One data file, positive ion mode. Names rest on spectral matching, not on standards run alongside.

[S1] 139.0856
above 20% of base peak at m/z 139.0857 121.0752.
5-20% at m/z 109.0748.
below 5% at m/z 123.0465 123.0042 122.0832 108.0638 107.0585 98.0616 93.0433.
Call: Ion formula C7H11N2O+; adduct and structure open. tR 2.8 min.
Peaks:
- 139.0857 C7H11N2O+ precursor
- 121.0752 C7H9N2+
- 109.0748 C6H9N2+
- 107.0585 C6H7N2+
- 93.0433 C5H5N2+

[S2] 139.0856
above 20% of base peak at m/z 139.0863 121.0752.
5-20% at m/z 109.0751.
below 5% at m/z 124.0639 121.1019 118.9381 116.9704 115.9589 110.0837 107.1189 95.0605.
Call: Ion formula probably C7H11N2O+. tR 3.3 min.
Peaks:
- 139.0863 C7H11N2O+ precursor
- 121.0752 C7H9N2+
- 109.0751 C6H9N2+
- 95.0605 C5H7N2+

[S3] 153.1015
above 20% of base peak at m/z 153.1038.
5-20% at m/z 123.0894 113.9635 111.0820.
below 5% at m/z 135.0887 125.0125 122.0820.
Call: No annotation. tR 3.4 min.

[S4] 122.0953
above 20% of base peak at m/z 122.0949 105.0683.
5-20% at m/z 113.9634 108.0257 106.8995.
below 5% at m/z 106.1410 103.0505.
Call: Ion formula C8H12N+; adduct and structure open. Likely class: Benzene and substituted derivatives. tR 3.5 min.
Peaks:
- 122.0949 C8H12N+ precursor
- 105.0683 C8H9+

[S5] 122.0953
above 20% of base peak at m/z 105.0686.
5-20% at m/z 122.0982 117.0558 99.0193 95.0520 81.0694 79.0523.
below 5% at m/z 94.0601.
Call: Ion formula C8H12N+; adduct and structure open. tR 4.0 min.
Peaks:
- 105.0686 C8H9+
- 81.0694 C6H9+
- 79.0523 C6H7+

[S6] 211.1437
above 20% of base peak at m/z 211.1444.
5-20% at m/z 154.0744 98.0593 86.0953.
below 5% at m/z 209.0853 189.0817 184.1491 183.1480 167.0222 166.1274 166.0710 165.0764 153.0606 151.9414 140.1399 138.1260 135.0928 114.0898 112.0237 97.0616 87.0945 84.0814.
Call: Ion formula C11H19N2O2+; adduct and structure open. Likely class: Carboxylic acids and derivatives. tR 4.5 min.
Peaks:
- 211.1444 C11H19N2O2+ precursor
- 183.1480 C10H19N2O+
- 138.1260 C9H16N+
- 135.0928 C8H11N2+
- 114.0898 C6H12NO+
- 98.0593 C5H8NO+
- 86.0953 C5H12N+
- 84.0814 C5H10N+
Possible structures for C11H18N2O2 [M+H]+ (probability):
- Cyclo(proline-leucine), CC(C)CC1NC(=O)C2CCCN2C1=O: 0.32
- CCCCC1NC(=O)C2CCCN2C1=O: 0.05
- other: 0.63

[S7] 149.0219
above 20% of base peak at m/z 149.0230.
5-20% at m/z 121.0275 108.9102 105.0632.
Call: Ion formula C8H5O3+; adduct and structure open. May be an in-source fragment. tR 5.0 min.
Peaks:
- 149.0230 C8H5O3+ precursor
- 121.0275 C7H5O2+

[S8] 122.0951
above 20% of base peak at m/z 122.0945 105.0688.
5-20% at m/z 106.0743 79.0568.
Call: Ion formula C8H12N+; adduct and structure open. Likely class: Benzene and substituted derivatives. tR 5.6 min.
Peaks:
- 122.0945 C8H12N+ precursor
- 105.0688 C8H9+

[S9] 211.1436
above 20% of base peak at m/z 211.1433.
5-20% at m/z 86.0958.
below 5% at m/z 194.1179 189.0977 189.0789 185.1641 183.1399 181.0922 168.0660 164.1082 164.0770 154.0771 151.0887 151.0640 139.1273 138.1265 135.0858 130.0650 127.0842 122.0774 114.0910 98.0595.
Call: Ion formula C11H19N2O2+; adduct and structure open. tR 5.7 min.
Peaks:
- 211.1433 C11H19N2O2+ precursor
- 194.1179 C11H16NO2+
- 164.1082 C10H14NO+
- 138.1265 C9H16N+
- 130.0650 C9H8N+
- 114.0910 C6H12NO+
- 98.0595 C5H8NO+
- 86.0958 C5H12N+
Possible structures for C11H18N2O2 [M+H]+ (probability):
- Cyclo(proline-leucine), CC(C)CC1NC(=O)C2CCCN2C1=O: 0.18
- CCCCC1NC(=O)C2CCCN2C1=O: 0.09
- other: 0.73

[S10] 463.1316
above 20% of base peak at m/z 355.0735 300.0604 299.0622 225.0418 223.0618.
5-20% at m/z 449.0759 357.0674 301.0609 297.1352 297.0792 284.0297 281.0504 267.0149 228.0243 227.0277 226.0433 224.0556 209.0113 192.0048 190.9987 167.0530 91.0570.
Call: Ion formula C23H22F3N2O3S+; adduct and structure open. tR 5.9 min.
Peaks:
- 91.0570 C4H11S+

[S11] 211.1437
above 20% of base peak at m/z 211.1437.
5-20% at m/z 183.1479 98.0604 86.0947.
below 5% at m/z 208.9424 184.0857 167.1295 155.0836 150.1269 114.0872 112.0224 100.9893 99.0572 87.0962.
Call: Ion formula C11H19N2O2+; adduct and structure open. tR 6.2 min.
Peaks:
- 211.1437 C11H19N2O2+ precursor
- 183.1479 C10H19N2O+
- 150.1269 C10H16N+
- 98.0604 C5H8NO+
- 86.0947 C5H12N+
Possible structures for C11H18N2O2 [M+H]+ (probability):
- Cyclo(proline-leucine), CC(C)CC1NC(=O)C2CCCN2C1=O: 0.09
- CCCCC1NC(=O)C2CCCN2C1=O: 0.06
- other: 0.85

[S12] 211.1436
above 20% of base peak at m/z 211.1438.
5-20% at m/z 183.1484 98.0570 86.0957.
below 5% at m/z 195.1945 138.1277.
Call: Ion C11H19N2O2+, likely [M+H]+ of C11H18N2O2; structure open. Likely class: Carboxylic acids and derivatives. tR 6.5 min.
Peaks:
- 211.1438 C11H19N2O2+ precursor
- 183.1484 C10H19N2O+
- 138.1277 C9H16N+
- 86.0957 C5H12N+
Possible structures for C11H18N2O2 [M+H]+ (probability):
- Cyclo(proline-leucine), CC(C)CC1NC(=O)C2CCCN2C1=O: 0.32
- CCCCC1NC(=O)C2CCCN2C1=O: 0.15
- other: 0.53

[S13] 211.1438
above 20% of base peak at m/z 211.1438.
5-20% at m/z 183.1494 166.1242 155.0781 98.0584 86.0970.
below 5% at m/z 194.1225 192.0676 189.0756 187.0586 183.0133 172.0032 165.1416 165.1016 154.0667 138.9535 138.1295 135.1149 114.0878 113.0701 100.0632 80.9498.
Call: Ion formula C11H19N2O2+; adduct and structure open. tR 6.9 min.
Peaks:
- 211.1438 C11H19N2O2+ precursor
- 183.1494 C10H19N2O+
- 165.1016 C9H13N2O+
- 135.1149 C10H15+
- 113.0701 C5H9N2O+
- 98.0584 C5H8NO+
- 86.0970 C5H12N+
Possible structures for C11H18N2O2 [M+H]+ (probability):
- Cyclo(proline-leucine), CC(C)CC1NC(=O)C2CCCN2C1=O: 0.10
- CCCCC1NC(=O)C2CCCN2C1=O: 0.05
- other: 0.85

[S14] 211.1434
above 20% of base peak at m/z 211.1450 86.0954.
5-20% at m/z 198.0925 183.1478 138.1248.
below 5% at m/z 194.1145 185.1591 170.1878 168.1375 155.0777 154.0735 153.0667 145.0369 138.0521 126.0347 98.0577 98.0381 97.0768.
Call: Ion formula C11H19N2O2+; adduct and structure open. Likely class: Carboxylic acids and derivatives. tR 8.5 min.
Peaks:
- 211.1450 C11H19N2O2+ precursor
- 183.1478 C10H19N2O+
- 168.1375 C10H18NO+
- 153.0667 C7H9N2O2+
- 97.0768 C5H9N2+
- 86.0954 C5H12N+
Possible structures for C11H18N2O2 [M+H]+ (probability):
- Cyclo(proline-leucine), CC(C)CC1NC(=O)C2CCCN2C1=O: 0.30
- CCCCC1NC(=O)C2CCCN2C1=O: 0.06
- other: 0.64

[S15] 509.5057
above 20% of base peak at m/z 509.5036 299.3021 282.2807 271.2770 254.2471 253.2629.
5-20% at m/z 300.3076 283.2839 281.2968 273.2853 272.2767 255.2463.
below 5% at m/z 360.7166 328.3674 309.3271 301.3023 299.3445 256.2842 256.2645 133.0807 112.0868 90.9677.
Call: Ion C32H65N2O2+, likely [M+H]+ of C32H64N2O2; structure open. Likely class: Fatty Acyls. tR 9.3 min.
Peaks:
- 509.5036 C32H65N2O2+ precursor
- 299.3021 C18H39N2O+
- 282.2807 C18H36NO+
- 281.2968 C18H37N2+
- 254.2471 C16H32NO+
- 253.2629 C16H33N2+
Possible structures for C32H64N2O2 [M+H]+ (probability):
- N-[2-(tetradecanoylamino)ethyl]hexadecanamide, CCCCCCCCCCCCCCCC(=O)NCCNC(=O)CCCCCCCCCCCCC: 0.50
- other: 0.50

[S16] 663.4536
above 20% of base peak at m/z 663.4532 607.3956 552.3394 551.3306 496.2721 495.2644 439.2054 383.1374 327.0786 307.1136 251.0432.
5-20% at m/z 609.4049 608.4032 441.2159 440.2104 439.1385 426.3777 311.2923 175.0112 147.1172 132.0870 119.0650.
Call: C42H63O4P, [M+H]+: Tris(2,4-di-tert-butylphenyl)phosphate or an isomer (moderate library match). CC(C)(C)c1ccc(OP(=O)(Oc2ccc(C(C)(C)C)cc2C(C)(C)C)Oc2ccc(C(C)(C)C)cc2C(C)(C)C)c(C(C)(C)C)c1. Class: Organic phosphoric acids and derivatives. tR 9.6 min.
Peaks:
- 663.4532 C42H64O4P+ precursor
- 607.3956 C38H56O4P+
- 551.3306 C34H48O4P+
- 495.2644 C30H40O4P+
- 441.2159 C26H34O4P+
- 439.2054 C26H32O4P+
- 383.1374 C22H24O4P+

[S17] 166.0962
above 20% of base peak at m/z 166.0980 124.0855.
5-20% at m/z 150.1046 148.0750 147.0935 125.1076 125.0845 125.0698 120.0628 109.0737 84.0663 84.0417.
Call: Ion C8H12N3O+, likely [M+H]+ of C8H11N3O; structure open. Likely class: Organonitrogen compounds. tR 9.8 min.
Peaks:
- 166.0980 C8H12N3O+ precursor
- 125.0698 C6H9N2O+
- 124.0855 C6H10N3+
Possible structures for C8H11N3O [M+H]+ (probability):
- N-(2,5-dimethylpyrimidin-4-yl)acetamide, CC(=O)Nc1nc(C)ncc1C (in silico): 0.08
- N-(2,6-dimethylpyrimidin-4-yl)acetamide, CC(=O)Nc1cc(C)nc(C)n1 (in silico): 0.06
- N-(4,6-dimethylpyrimidin-2-yl)acetamide, CC(=O)Nc1nc(C)cc(C)n1: 0.06
- other: 0.80

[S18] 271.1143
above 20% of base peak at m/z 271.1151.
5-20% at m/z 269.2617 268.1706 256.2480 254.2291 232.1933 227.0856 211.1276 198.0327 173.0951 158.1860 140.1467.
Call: No confident match or formula. tR 9.8 min.

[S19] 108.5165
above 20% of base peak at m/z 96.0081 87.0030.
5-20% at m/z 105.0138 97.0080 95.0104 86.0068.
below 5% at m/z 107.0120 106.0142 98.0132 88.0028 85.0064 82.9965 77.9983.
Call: Unknown. tR 10.1 min.

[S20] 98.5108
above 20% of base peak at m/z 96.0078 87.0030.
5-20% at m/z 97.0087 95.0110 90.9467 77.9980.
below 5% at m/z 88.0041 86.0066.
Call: Unknown. tR 10.1 min.

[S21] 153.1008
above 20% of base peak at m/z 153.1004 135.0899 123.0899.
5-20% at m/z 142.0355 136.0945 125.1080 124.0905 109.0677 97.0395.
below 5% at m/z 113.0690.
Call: Ion C8H13N2O+, likely [M+H]+ of C8H12N2O; structure open. tR 10.9 min.
Peaks:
- 153.1004 C8H13N2O+ precursor
- 135.0899 C8H11N2+
- 125.1080 C7H13N2+
- 123.0899 C7H11N2+
- 97.0395 C4H5N2O+
Possible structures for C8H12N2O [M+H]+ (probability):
- 2-(3,6-dimethylpyrazin-2-yl)ethanol, Cc1cnc(C)c(CCO)n1: 0.30
- 2-(5,6-dimethylpyrazin-2-yl)ethanol, Cc1ncc(CCO)nc1C: 0.07
- Cc1cnc(CCO)c(C)n1 (in silico): 0.06
- other: 0.57

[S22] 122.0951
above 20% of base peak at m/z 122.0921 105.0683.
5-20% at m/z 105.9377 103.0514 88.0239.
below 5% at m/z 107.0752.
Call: Ion formula C8H12N+; adduct and structure open. tR 11.1 min.
Peaks:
- 105.0683 C8H9+

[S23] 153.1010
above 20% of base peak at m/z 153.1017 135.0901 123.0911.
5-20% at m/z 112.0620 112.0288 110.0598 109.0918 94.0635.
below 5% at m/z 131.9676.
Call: Ion formula probably C8H13N2O+. tR 11.5 min.
Peaks:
- 153.1017 C8H13N2O+ precursor
- 135.0901 C8H11N2+
- 123.0911 C7H11N2+
- 110.0598 C6H8NO+
- 94.0635 C6H8N+

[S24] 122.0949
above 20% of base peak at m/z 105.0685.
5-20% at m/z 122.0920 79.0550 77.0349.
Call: Ion formula C8H12N+; adduct and structure open. Likely class: Benzene and substituted derivatives. tR 11.8 min.
Peaks:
- 105.0685 C8H9+
- 79.0550 C6H7+

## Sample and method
Acquired on: maXis 4G
Sample metadata: run type: blank
Project: AMG Bloom Attack
MassIVE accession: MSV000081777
